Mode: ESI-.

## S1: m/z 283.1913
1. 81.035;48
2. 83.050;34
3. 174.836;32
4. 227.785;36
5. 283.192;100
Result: The ion is C16H27O4-. Confidence 0.98. Elutes at 4.4 min. CE 30.
Peak formulas, by exact mass: 81.035 C5H5O-; 83.050 C5H7O-; 283.192 precursor

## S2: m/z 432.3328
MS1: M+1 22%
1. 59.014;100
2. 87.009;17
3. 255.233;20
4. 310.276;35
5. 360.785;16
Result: Ion formula probably C23H46NO6-. Confidence 0.72. Elutes at 4.5 min. CE 30.
Peak formulas, by exact mass: 59.014 C2H3O2-; 87.009 C3H3O3-; 255.233 C16H31O2-; 310.276 C19H36NO2-

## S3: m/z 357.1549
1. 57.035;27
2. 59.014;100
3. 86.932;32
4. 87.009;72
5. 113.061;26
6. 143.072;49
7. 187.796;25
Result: The ion is C17H25O8-. Confidence 0.96. Elutes at 4.9 min. CE 30.
Peak formulas, by exact mass: 57.035 C3H5O-; 59.014 C2H3O2-; 87.009 C3H3O3-; 113.061 C6H9O2-; 143.072 C7H11O3-

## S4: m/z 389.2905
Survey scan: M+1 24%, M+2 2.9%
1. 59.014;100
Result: The ion is C21H41O6-. Confidence 0.98. Elutes at 4.3 min. CE 30.
Peak formulas, by exact mass: 59.014 C2H3O2-

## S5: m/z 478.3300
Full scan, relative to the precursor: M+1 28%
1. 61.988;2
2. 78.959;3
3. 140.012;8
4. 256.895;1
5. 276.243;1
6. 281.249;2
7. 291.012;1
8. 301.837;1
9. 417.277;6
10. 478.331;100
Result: The ion is C24H49NO6P-. Confidence 0.98. Elutes at 4.3 min. CE 30.
Peak formulas, by exact mass: 78.959 O3P-; 140.012 C2H7NO4P-; 281.249 C18H33O2-; 417.277 C22H42O5P- (loss of C2H7NO); 478.331 precursor

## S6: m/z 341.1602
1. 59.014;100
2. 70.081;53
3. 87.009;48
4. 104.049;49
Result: The ion is C17H25O7-. Confidence 0.93. Elutes at 4.6 min. CE 30.
Peak formulas, by exact mass: 59.014 C2H3O2-; 87.009 C3H3O3-

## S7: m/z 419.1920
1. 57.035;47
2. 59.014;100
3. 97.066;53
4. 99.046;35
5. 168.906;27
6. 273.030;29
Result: The ion is C19H31O10-. Confidence 0.98. Elutes at 4.4 min. CE 30.
Peak formulas, by exact mass: 57.035 C3H5O-; 59.014 C2H3O2-; 97.066 C6H9O-; 99.046 C5H7O2-

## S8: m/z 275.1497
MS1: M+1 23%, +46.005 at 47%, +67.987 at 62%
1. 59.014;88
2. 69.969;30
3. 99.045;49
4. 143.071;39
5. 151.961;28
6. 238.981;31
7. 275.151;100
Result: The ion is C13H23O6-. Confidence 0.98. Elutes at 4.3 min. CE 30.
Peak formulas, by exact mass: 59.014 C2H3O2-; 99.045 C5H7O2-; 143.071 C7H11O3-; 275.151 precursor

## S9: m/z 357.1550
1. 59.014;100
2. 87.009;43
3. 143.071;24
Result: The ion is C17H25O8-. Confidence 0.96. Elutes at 4.2 min. CE 30.
Peak formulas, by exact mass: 59.014 C2H3O2-; 87.009 C3H3O3-; 143.071 C7H11O3-

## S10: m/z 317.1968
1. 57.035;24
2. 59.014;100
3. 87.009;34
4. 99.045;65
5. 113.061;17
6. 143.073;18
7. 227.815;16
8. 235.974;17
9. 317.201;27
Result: The ion is C16H29O6-. Confidence 0.98. Elutes at 4.5 min. CE 30.
Peak formulas, by exact mass: 57.035 C3H5O-; 59.014 C2H3O2-; 87.009 C3H3O3-; 99.045 C5H7O2-; 113.061 C6H9O2-

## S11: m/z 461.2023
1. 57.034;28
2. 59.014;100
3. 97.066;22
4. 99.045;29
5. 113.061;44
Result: The ion is C21H33O11-. Confidence 0.99. Elutes at 4.4 min. CE 30.
Peak formulas, by exact mass: 57.034 C3H5O-; 59.014 C2H3O2-; 97.066 C6H9O-; 99.045 C5H7O2-; 113.061 C6H9O2-

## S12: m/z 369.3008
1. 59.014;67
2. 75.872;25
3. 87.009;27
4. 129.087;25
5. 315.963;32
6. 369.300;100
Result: The ion is C22H41O4-. Confidence 0.94. Elutes at 4.7 min. CE 30.
Peak formulas, by exact mass: 59.014 C2H3O2-; 87.009 C3H3O3-; 369.300 precursor

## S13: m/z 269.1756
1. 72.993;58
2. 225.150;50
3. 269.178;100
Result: The ion is C15H25O4-. Confidence 0.98. Elutes at 4.3 min. CE 30.
Candidates for C15H26O4 [M-H]-, with the chance of each: Ethylene brassylate, O=C1CCCCCCCCCCCC(=O)OCCO1: 37%; something else: 63%
Peak formulas, by exact mass: 72.993 C2HO3-; 225.150 C13H21O3- (loss of C2H4O); 269.178 precursor

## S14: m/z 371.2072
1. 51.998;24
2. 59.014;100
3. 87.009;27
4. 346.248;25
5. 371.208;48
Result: The ion is C19H31O7-. Confidence 0.96. Elutes at 4.7 min. CE 30.
Peak formulas, by exact mass: 59.014 C2H3O2-; 87.009 C3H3O3-; 371.208 precursor

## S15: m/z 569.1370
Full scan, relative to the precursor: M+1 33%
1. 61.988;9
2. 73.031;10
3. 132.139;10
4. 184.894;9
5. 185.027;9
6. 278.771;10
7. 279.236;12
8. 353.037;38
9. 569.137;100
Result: Unassigned. Elutes at 4.3 min. CE 30.

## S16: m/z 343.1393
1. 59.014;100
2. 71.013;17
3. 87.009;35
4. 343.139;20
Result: The ion is C16H23O8-. Confidence 1.00. Elutes at 4.8 min. CE 30.
Peak formulas, by exact mass: 59.014 C2H3O2-; 71.013 C3H3O2-; 87.009 C3H3O3-; 343.139 precursor

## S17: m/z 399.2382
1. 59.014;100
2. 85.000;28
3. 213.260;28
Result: The ion is C21H35O7-. Confidence 0.93. Elutes at 4.4 min. CE 30.
Peak formulas, by exact mass: 59.014 C2H3O2-

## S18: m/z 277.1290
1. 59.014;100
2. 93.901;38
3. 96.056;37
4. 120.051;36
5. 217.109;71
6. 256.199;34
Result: The ion is C12H21O7-. Confidence 0.92. Elutes at 4.9 min. CE 30.
Peak formulas, by exact mass: 59.014 C2H3O2-; 217.109 C10H17O5- (loss of C2H4O2)

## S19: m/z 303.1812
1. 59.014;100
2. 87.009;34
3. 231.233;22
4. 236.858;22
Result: The ion is C15H27O6-. Confidence 0.90. Elutes at 4.8 min. CE 30.
Peak formulas, by exact mass: 59.014 C2H3O2-; 87.009 C3H3O3-

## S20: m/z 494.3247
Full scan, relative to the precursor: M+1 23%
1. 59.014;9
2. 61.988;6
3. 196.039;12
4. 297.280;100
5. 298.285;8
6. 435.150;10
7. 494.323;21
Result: LPE 19:0, C24H50NO7P, [M-H]-; lysophosphatidylethanolamine by its class-specific fragments. Elutes at 4.6 min. CE 30.
Peak formulas, by exact mass: 59.014 C2H3O2-; 196.039 C5H11NO5P-; 297.280 C19H37O2-; 494.323 precursor

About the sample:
Source: Caenorhabditis elegans
Mass spectrometer: Thermo Orbitrap ID-X Tribrid
Genotype: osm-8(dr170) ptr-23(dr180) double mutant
Method: negative mode lipidomics, C18
Time: day 1 adult
Medium: NGM plates with OP50, 51 mM NaCl
Material: whole worms (day 1 adults)
Run details: sample source: C.Elegans tissue
Data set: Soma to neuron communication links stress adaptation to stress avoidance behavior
